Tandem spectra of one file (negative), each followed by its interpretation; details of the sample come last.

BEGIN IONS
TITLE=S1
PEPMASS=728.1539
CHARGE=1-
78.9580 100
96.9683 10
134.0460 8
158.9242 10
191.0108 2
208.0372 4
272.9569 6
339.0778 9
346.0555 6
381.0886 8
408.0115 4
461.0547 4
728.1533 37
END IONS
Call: Ion C23H36N7O14P2S-, likely [M-H]- of C23H37N7O14P2S; structure open. Estimated probability 0.97. It comes off at 310 s. CE 40.
Annotated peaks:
78.9580 O3P-
96.9683 H2O4P-
728.1533 C23H36N7O14P2S- (precursor)
Structure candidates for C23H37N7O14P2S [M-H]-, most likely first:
0.43 3'-dephospho-acetyl-coenzyme A, CC(=O)SCCNC(=O)CCNC(=O)C(O)C(C)(C)COP(=O)(O)OP(=O)(O)OCC1OC(n2cnc3c(N)ncnc32)C(O)C1O
0.57 something else

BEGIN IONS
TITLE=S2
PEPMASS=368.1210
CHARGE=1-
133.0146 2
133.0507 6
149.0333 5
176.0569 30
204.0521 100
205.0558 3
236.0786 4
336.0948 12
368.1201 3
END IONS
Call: Ion C14H18N5O7-, likely [M-H]- of C14H19N5O7; structure open. Estimated probability 0.99. It comes off at 310 s. CE 40.
Annotated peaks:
336.0948 C13H14N5O6- loss of CH4O
368.1201 C14H18N5O7- (precursor)
Structure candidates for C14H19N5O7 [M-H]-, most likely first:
0.46 N2-(1-Methoxycarbonylethyl)guanosine, COC(=O)C(C)Nc1nc2c(ncn2C2OC(CO)C(O)C2O)c(=O)[nH]1
0.54 something else

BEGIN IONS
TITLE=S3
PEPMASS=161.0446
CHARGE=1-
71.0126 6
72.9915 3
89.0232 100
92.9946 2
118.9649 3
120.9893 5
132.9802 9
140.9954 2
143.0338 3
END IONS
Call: Composition C6H9O5-; not identified further. Estimated probability 0.91. It comes off at 311 s. CE 40.
Annotated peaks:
71.0126 C3H3O2- loss of C3H6O3
89.0232 C3H5O3- loss of C3H4O2

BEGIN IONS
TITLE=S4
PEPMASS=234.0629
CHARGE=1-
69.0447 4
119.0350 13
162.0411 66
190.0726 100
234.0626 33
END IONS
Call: Ion C9H8N5O3-, likely [M-H]- of C9H9N5O3; structure open. Estimated probability 0.99. It comes off at 312 s. CE 40.
Annotated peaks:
69.0447 C3H5N2-
119.0350 C5H3N4-
162.0411 C6H4N5O- loss of C3H4O2
190.0726 C8H8N5O- loss of CO2
234.0626 C9H8N5O3- (precursor)

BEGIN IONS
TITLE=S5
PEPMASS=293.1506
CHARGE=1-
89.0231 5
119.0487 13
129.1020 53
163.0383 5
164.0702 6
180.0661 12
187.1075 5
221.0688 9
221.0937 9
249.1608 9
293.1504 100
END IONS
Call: Composition C15H21N2O4-; not identified further. Estimated probability 1.00. It comes off at 312 s. CE 40.
Annotated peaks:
89.0231 C3H5O3-
119.0487 C8H7O-
129.1020 C6H13N2O-
163.0383 C9H7O3-
164.0702 C9H10NO2-
180.0661 C9H10NO3-
187.1075 C8H15N2O3-
221.0937 C11H13N2O3- loss of C4H8O
249.1608 C14H21N2O2- loss of CO2
293.1504 C15H21N2O4- (precursor)

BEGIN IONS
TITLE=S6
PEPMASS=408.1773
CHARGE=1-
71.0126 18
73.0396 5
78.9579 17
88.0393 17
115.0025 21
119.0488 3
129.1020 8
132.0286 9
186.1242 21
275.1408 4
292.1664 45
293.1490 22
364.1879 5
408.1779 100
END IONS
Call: Composition C19H26N3O7-; not identified further. Estimated probability 0.98. It comes off at 313 s. CE 40.
Annotated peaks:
71.0126 C3H3O2-
73.0396 C2H5N2O-
88.0393 C3H6NO2-
115.0025 C4H3O4-
119.0488 C8H7O-
129.1020 C6H13N2O-
132.0286 C4H6NO4-
186.1242 C8H16N3O2-
292.1664 C15H22N3O3-
293.1490 C15H21N2O4-
364.1879 C18H26N3O5- loss of CO2
408.1779 C19H26N3O7- (precursor)

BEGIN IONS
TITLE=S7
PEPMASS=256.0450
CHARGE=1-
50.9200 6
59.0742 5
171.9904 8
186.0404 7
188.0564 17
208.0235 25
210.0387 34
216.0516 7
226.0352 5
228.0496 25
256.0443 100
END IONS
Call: Composition C9H7N5NaO3-; not identified further. Another ion of the same compound would help confirm this. Estimated probability 0.98. It comes off at 313 s. CE 40.
Annotated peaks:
188.0564 C8H6N5O- loss of CHNaO2
210.0387 C8H5N5NaO- loss of CH2O2
216.0516 C9H6N5O2- loss of HNaO
226.0352 C8H5N5NaO2- loss of CH2O
228.0496 C8H7N5NaO2- loss of CO
256.0443 C9H7N5NaO3- (precursor)

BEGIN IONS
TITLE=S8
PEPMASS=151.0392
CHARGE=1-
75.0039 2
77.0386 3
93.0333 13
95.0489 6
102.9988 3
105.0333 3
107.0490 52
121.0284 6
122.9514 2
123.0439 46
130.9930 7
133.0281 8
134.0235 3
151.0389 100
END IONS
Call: Composition C8H7O3-; not identified further. Estimated probability 1.00. It comes off at 314 s. CE 40.
Annotated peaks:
77.0386 C6H5- loss of C2H2O3
93.0333 C6H5O- loss of C2H2O2
95.0489 C6H7O- loss of C2O2
105.0333 C7H5O- loss of CH2O2
107.0490 C7H7O- loss of CO2
121.0284 C7H5O2- loss of CH2O
123.0439 C7H7O2- loss of CO
133.0281 C8H5O2- loss of H2O
151.0389 C8H7O3- (precursor)

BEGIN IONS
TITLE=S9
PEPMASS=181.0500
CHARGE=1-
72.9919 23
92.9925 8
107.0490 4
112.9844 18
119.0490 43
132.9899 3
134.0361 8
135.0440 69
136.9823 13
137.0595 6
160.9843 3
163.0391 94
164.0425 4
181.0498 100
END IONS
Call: [M-H]-, C9H10O4, O=C(O)C(O)Cc1ccc(O)cc1, Hydroxyphenyllactic acid [level 2] Alternative with the same formula: 4-Hydroxyphenyllactic acid (CC(O)(C(=O)O)c1ccc(O)cc1). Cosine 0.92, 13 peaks. It comes off at 316 s. CE 40.
Annotated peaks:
72.9919 C2HO3-
107.0490 C7H7O- loss of C2H2O3
119.0490 C8H7O- loss of CH2O3
135.0440 C8H7O2- loss of CH2O2
163.0391 C9H7O3- loss of H2O
181.0498 C9H9O4- (precursor)

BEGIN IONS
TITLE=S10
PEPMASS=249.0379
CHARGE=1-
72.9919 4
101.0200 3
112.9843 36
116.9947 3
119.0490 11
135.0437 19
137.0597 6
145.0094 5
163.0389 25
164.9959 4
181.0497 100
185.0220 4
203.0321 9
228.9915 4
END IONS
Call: Composition C10H10NaO6-; not identified further. Another ion of the same compound would help confirm this. Estimated probability 0.98. It comes off at 318 s. CE 40.
Annotated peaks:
72.9919 C2HO3-
112.9843 C2H2NaO4-
119.0490 C8H7O-
135.0437 C8H7O2-
137.0597 C8H9O2-
163.0389 C9H7O3- loss of CH3NaO3
181.0497 C9H9O4- loss of CHNaO2
203.0321 C9H8NaO4- loss of CH2O2

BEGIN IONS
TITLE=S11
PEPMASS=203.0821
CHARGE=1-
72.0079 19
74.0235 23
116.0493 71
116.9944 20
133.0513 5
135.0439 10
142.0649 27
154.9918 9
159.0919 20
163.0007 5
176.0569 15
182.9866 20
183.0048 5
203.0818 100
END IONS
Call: Tentative: Tryptophan (C11H12N2O2, [M-H]-), NC(Cc1c[nH]c2ccccc12)C(=O)O, or a close isomer. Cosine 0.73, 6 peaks. It comes off at 318 s. CE 40.
Annotated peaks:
72.0079 C2H2NO2-
74.0235 C2H4NO2-
116.0493 C8H6N- loss of C3H5NO2
142.0649 C10H8N- loss of CH3NO2
159.0919 C10H11N2- loss of CO2
203.0818 C11H11N2O2- (precursor)

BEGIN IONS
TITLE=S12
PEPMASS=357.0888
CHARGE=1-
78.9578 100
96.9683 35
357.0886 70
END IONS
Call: Composition C11H22N2O7PS-; not identified further. Estimated probability 0.98. It comes off at 319 s. CE 40.
Annotated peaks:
78.9578 O3P-
96.9683 H2O4P-
357.0886 C11H22N2O7PS- (precursor)

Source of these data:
Organism: Edwardsiella tarda
Instrument: Agilent 6470A
Medium: M9 minimal medium
Treatment: exogenous L-arginine
Time: 5 h
Material: Bacterial cells
Strain: ATCC 15947
This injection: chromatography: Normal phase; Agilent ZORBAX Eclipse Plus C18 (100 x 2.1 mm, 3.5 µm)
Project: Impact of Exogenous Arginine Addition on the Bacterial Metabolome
